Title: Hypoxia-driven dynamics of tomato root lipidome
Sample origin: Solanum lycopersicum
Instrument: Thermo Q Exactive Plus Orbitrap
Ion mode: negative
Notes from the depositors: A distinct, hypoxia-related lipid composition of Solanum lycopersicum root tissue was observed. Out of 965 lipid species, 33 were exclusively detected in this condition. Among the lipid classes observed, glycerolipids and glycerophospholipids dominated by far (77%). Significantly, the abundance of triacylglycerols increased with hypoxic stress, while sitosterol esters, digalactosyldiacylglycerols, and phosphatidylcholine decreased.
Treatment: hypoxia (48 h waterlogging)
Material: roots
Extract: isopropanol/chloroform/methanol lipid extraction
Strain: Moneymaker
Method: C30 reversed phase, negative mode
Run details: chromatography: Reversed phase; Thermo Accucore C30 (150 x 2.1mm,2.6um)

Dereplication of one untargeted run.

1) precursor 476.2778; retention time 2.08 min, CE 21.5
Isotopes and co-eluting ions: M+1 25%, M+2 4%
279.2327 <100> [C18H31O2-],
476.2779 <46> [precursor],
196.0372 <3>,
214.0477 <3>
-> Fragments are those of a lysophosphatidylethanolamine. Mass fits LPE 18:2, C23H44NO7P, as [M-H]-.

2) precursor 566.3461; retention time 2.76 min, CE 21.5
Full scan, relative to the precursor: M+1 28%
506.3250 <100> [C25H49NO7P- loss of C2H4O2],
281.2484 <60> [C18H33O2-]
-> LPC 18:1, C26H52NO7P, [M+HCOO]-; lysophosphatidylcholine by its class-specific fragments. Double-bond position and branching are not determined.

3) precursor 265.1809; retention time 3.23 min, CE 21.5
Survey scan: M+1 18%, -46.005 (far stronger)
219.1748 <100> [C15H23O- loss of CH2O2],
179.8719 <3>
-> Composition C16H25O3-; not identified further. (p = 0.99)

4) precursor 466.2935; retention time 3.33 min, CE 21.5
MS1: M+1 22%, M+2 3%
466.2936 <100> [precursor],
269.2485 <81> [C17H33O2-],
196.0373 <8> [C5H11NO5P-]
-> Lipid: LPE 17:0 (C22H46NO7P, [M-H]-). Branching and the place of the chain on the backbone are not determined.

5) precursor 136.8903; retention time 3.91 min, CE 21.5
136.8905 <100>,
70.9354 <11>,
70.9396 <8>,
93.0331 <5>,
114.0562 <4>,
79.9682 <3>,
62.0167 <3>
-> Unassigned.

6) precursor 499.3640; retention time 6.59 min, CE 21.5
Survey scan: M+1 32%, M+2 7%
499.3636 <100> [precursor],
255.2329 <79> [C16H31O2-],
243.1236 <58> [C12H19O5-],
261.1340 <57> [C12H21O6-],
125.0958 <57>,
187.0965 <30> [C9H15O4-]
-> Composition C28H51O7-; not identified further. Class: Glycerolipids. (p = 1.00)

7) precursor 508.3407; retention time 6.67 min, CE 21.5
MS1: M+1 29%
508.3409 <100> [precursor],
311.2956 <84> [C20H39O2-],
196.0369 <6> [C5H11NO5P-],
311.2593 <4> [C19H35O3-],
344.2608 <3>
-> Level 3: LPE 20:0 | C25H52NO7P | [M-H]-.

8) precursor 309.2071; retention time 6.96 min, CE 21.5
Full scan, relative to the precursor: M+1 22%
309.2071 <100> [precursor],
291.1968 <65> [C18H27O3- loss of H2O],
171.1016 <30> [C9H15O3-],
209.1180 <20> [C12H17O3-],
297.2244 <16>,
272.0495 <16>,
155.1069 <16> [C9H15O2-],
287.1110 <15>,
89.9842 <15>
-> Ion C18H29O4-, likely [M-H]- of C18H30O4; structure open. (p = 0.97)

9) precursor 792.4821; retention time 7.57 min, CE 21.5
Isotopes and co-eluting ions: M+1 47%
277.2172 <100> [C18H29O2-],
732.4619 <78> [C41H67NO8P- loss of C2H4O2],
247.1696 <46> [C16H23O2-],
472.2493 <10>,
440.7639 <5>,
330.7017 <5>,
483.4972 <4>,
173.1690 <4>,
144.8487 <4>,
65.9762 <4>
-> phosphatidylcholine; PC 16:4_18:3; C42H70NO8P; [M+HCOO]-.

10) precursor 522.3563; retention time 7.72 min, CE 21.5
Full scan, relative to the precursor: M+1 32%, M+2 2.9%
522.3560 <100> [precursor],
325.3110 <82> [C21H41O2-],
58.0408 <6>,
196.0368 <5>,
325.2719 <3>
-> LPE 21:0, C26H54NO7P, [M-H]-; lysophosphatidylethanolamine by its class-specific fragments. The spectrum gives chain length, not branching or attachment site.

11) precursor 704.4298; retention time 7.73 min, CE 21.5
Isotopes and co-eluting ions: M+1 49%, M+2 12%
277.2170 <100> [C18H29O2-],
247.1702 <35> [C16H23O2-],
704.4312 <23> [precursor],
444.2147 <6> [C21H35NO7P-],
284.7207 <3>,
83.0673 <3>
-> Lipid PE 34:7 (C39H64NO8P, [M-H]-); chains and positions are not fixed. (p = 1.00)

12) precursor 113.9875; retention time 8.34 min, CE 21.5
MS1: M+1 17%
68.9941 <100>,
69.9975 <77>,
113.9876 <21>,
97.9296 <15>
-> No confident match or formula.

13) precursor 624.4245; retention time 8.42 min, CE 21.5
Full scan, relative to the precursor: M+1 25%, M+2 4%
564.4031 <100> [C29H59NO7P- loss of C2H4O2],
339.3270 <28> [C22H43O2-],
70.9149 <8>
-> lysophosphatidylcholine; LPC 22:0; C30H62NO7P; [M+HCOO]-. The spectrum gives chain length, not branching or attachment site.

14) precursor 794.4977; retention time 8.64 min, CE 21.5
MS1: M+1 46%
734.4763 <100> [C41H69NO8P- loss of C2H4O2],
279.2327 <95> [C18H31O2-],
247.1699 <53> [C16H23O2-],
472.2453 <5> [C23H39NO7P-],
504.3083 <5> [C25H47NO7P-],
203.1799 <4> [C15H23-],
277.2174 <4> [C18H29O2-]
-> [M+HCOO]- of PC 16:4_18:2, C42H72NO8P (rule-based lipid annotation). Chain lengths come from the fragments; sn-positions and double-bond positions are open.

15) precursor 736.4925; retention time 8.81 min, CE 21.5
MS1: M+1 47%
736.4926 <100> [precursor],
279.2328 <82> [C18H31O2-],
277.2172 <58> [C18H29O2-],
152.9949 <8> [C3H6O5P-],
71.0762 <4>,
456.2526 <3> [C23H39NO6P-],
458.2672 <3>
-> Ion C41H71NO8P-, likely [M-H]- of C41H72NO8P; structure open. Class: Glycerophospholipids. (p = 0.99)

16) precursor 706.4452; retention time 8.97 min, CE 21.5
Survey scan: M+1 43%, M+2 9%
279.2328 <100> [C18H31O2-],
247.1700 <48> [C16H23O2-],
706.4459 <30> [precursor],
444.2146 <7> [C21H35NO7P-],
203.1798 <6> [C15H23-],
277.2168 <3>,
476.2787 <3>
-> phosphatidylethanolamine; PE 16:4_18:2; C39H66NO8P; [M-H]-. Double-bond positions are not determined.

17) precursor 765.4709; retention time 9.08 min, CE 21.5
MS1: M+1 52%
277.2173 <100> [C18H29O2-],
765.4703 <97> [precursor],
277.1887 <9>,
413.2087 <8> [C21H34O6P-],
152.9944 <7>,
85.0547 <6>,
542.3915 <6>,
176.9142 <6>,
430.4987 <6>,
350.1541 <6>
-> phosphatidylglycerol (or its isomer BMP); PG 18:3_18:3; C42H71O10P; [M-H]-. Chain lengths come from the fragments; sn-positions and double-bond positions are open.

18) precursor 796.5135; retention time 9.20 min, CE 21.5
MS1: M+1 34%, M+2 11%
736.4928 <100> [C41H71NO8P- loss of C2H4O2],
277.2170 <53> [C18H29O2-],
279.2327 <47> [C18H31O2-],
249.1856 <28> [C16H25O2-],
251.2012 <22> [C16H27O2-],
70.1011 <19>,
474.2627 <6> [C23H41NO7P-]
-> Level 3: PC 34:5 | C42H74NO8P | [M+HCOO]-.

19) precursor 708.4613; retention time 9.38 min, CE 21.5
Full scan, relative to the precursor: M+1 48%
279.2328 <100> [C18H31O2-],
277.2169 <70> [C18H29O2-],
708.4612 <67> [precursor],
251.2011 <66> [C16H27O2-],
249.1849 <51> [C16H25O2-],
543.5223 <10>,
535.4806 <9>,
671.6235 <9>,
335.8648 <9>
-> Ion C39H67NO8P-, likely [M-H]- of C39H68NO8P; structure open. Class: Glycerophospholipids. (p = 0.99)

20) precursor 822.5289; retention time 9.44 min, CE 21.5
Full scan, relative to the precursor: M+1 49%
277.2170 <100> [C18H29O2-],
762.5077 <70> [C43H73NO8P- loss of C2H4O2],
502.2934 <7> [C25H45NO7P-],
275.2017 <3>
-> [M+HCOO]- of PC 18:3_18:3, C44H76NO8P (rule-based lipid annotation). Chain lengths come from the fragments; sn-positions and double-bond positions are open.

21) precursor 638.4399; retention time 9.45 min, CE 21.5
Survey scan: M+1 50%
578.4185 <100> [C30H61NO7P- loss of C2H4O2],
353.3434 <22>
-> Composition C32H65NO9P-; not identified further. (p = 0.98)

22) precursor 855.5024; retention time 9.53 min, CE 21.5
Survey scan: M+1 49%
855.5024 <100> [precursor],
241.0112 <6> [C6H10O8P-],
95.0588 <5>,
575.2614 <4> [C27H44O11P-],
279.2327 <4> [C18H31O2-],
277.2173 <3> [C18H29O2-],
415.2271 <3> [C28H31O3-],
577.2802 <3>,
413.2099 <3> [C21H34O6P-],
95.0522 <1>
-> [M-H]- of PI 18:2_18:3, C45H77O13P (rule-based lipid annotation).

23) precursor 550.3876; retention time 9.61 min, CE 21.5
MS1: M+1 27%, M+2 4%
550.3876 <100> [precursor],
353.3424 <74> [C23H45O2-],
196.0377 <7> [C5H11NO5P-]
-> [M-H]- of LPE 23:0, C28H58NO7P (rule-based lipid annotation). The spectrum gives chain length, not branching or attachment site.

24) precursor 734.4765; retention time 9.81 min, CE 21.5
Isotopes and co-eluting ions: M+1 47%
277.2170 <100> [C18H29O2-],
734.4764 <22> [precursor],
474.2625 <6> [C23H41NO7P-]
-> Level 3: PE 18:3_18:3 | C41H70NO8P | [M-H]-. Chain lengths come from the fragments; sn-positions and double-bond positions are open.

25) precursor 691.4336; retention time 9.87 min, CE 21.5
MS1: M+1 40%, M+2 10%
277.2169 <100> [C18H29O2-],
413.2099 <93> [C21H34O6P-],
691.4383 <62> [precursor],
152.9947 <43> [C3H6O5P-],
431.2212 <28>,
78.9574 <25>,
643.0327 <10>,
359.1592 <9>,
437.0937 <8>,
54.0776 <8>
-> phosphatidic acid; PA 18:3_18:3; C39H65O8P; [M-H]-. Double-bond positions are not determined.

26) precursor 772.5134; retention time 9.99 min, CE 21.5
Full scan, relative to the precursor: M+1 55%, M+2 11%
712.4915 <100> [C39H71NO8P- loss of C2H4O2],
277.2171 <85> [C18H29O2-],
227.2017 <26> [C14H27O2-],
452.2785 <8> [C21H43NO7P-],
277.1860 <3>
-> [M+HCOO]- of PC 14:0_18:3, C40H74NO8P (rule-based lipid annotation).

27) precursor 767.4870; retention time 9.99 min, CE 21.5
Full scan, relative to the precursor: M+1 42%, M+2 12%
767.4861 <100> [precursor],
279.2327 <56> [C18H31O2-],
277.2171 <46> [C18H29O2-],
152.9946 <7>,
487.2449 <2> [C24H40O8P-],
413.2093 <2>,
380.8008 <2>
-> Fragments are those of a phosphatidylglycerol (or its isomer BMP). Mass fits PG 18:2_18:3, C42H73O10P, as [M-H]-. Chain lengths come from the fragments; sn-positions and double-bond positions are open.

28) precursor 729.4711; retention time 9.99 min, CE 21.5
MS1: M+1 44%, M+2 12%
729.4702 <100> [precursor],
277.2175 <58> [C18H29O2-],
241.2168 <34> [C15H29O2-],
152.9950 <6> [C3H6O5P-],
81.0544 <5>,
661.2315 <4>,
715.9808 <4>,
708.6234 <4>
-> phosphatidylglycerol (or its isomer BMP); PG 15:0_18:3; C39H71O10P; [M-H]-.

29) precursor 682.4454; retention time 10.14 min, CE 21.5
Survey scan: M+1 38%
247.1699 <100> [C16H23O2-],
255.2323 <29> [C16H31O2-],
682.4446 <28> [precursor],
203.1799 <11> [C15H23-],
452.2782 <9> [C21H43NO7P-],
434.2697 <4>
-> Ion C37H65NO8P-, likely [M-H]- of C37H66NO8P; structure open. Class: Glycerophospholipids. (p = 1.00)

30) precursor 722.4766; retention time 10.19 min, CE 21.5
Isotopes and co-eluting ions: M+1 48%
279.2327 <100> [C18H31O2-],
277.2173 <74> [C18H29O2-],
722.4761 <71> [precursor],
265.2176 <47> [C17H29O2-],
263.2014 <45> [C17H27O2-],
462.2621 <6> [C22H41NO7P-],
460.2464 <6> [C22H39NO7P-],
442.2350 <4>,
715.0343 <3>,
404.7110 <3>
-> Ion C40H69NO8P-, likely [M-H]- of C40H70NO8P; structure open. Class: Glycerophospholipids. (p = 0.99)

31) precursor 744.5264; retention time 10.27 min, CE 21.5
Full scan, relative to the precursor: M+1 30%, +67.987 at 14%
698.5193 <100> [C39H72NO9- loss of CH2O2],
518.4562 <35> [C33H60NO3-],
89.0229 <18>,
179.0557 <14> [C6H11O6-],
119.0336 <12>,
536.4667 <11> [C33H62NO4-],
59.0125 <9>,
254.7780 <6>,
399.1602 <6>,
677.7350 <6>
-> Composition C40H74NO11-; not identified further. Class: Sphingolipids. (p = 0.98)

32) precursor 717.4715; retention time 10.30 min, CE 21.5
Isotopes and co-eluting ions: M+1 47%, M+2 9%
717.4706 <100> [precursor],
253.2171 <73> [C16H29O2-],
279.2323 <18> [C18H31O2-],
227.2010 <10> [C14H27O2-],
152.9952 <6> [C3H6O5P-],
532.4662 <5>,
409.4787 <5>,
67.0165 <5>,
102.9212 <4>
-> Head-group and chain ions give phosphatidylglycerol (or its isomer BMP): PG 16:1_16:1, C38H71O10P, [M-H]-. Chain lengths come from the fragments; sn-positions and double-bond positions are open.

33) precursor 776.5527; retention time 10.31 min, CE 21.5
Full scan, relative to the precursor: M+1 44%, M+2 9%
730.5475 <100> [C40H76NO10- loss of CH2O2],
326.2696 <31> [C19H36NO3-],
89.0229 <21>,
179.0546 <15>,
119.0334 <13>,
101.0227 <10>,
161.0441 <6>,
71.0120 <6>,
550.4790 <5>,
113.0227 <5>
-> Composition C41H78NO12-; not identified further. (p = 0.99)

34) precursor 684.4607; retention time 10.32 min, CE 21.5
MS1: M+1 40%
277.2171 <100> [C18H29O2-],
684.4609 <36> [precursor],
227.2012 <34> [C14H27O2-],
424.2508 <7>,
277.2488 <3>
-> Lipid: PE 14:0_18:3 (C37H68NO8P, [M-H]-). Chain lengths come from the fragments; sn-positions and double-bond positions are open.

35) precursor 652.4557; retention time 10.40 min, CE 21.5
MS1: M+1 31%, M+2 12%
592.4341 <100> [C31H63NO7P- loss of C2H4O2],
367.3579 <29> [C24H47O2-]
-> [M+HCOO]- of LPC 24:0, C32H66NO7P (rule-based lipid annotation).

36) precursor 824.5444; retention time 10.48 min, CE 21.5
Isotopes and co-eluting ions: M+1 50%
764.5234 <100> [C43H75NO8P- loss of C2H4O2],
277.2171 <66> [C18H29O2-],
279.2327 <66> [C18H31O2-],
84.9495 <6>,
504.3090 <5> [C25H47NO7P-],
502.2933 <4> [C25H45NO7P-]
-> Fragments are those of a phosphatidylcholine. Mass fits PC 18:2_18:3, C44H78NO8P, as [M+HCOO]-. Double-bond positions are not determined.

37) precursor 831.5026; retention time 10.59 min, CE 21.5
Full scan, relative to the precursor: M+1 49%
831.5026 <100> [precursor],
241.0114 <6> [C6H10O8P-],
391.2252 <5> [C19H36O6P-],
553.2772 <5> [C25H46O11P-],
277.2169 <4> [C18H29O2-],
255.2326 <2> [C16H31O2-],
413.2114 <1> [C28H29O3-],
152.9948 <1> [C3H6O5P-],
575.2606 <1> [C27H44O11P-],
297.0385 <1> [C9H14O9P-]
-> Level 3: PI 16:0_18:3 | C43H77O13P | [M-H]-. Chain lengths come from the fragments; sn-positions and double-bond positions are open.

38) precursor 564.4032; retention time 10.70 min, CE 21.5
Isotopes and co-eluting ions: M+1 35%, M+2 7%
564.4028 <100> [precursor],
367.3578 <72> [C24H47O2-],
196.0374 <6> [C5H11NO5P-]
-> lysophosphatidylethanolamine; LPE 24:0; C29H60NO7P; [M-H]-. Branching and the place of the chain on the backbone are not determined.
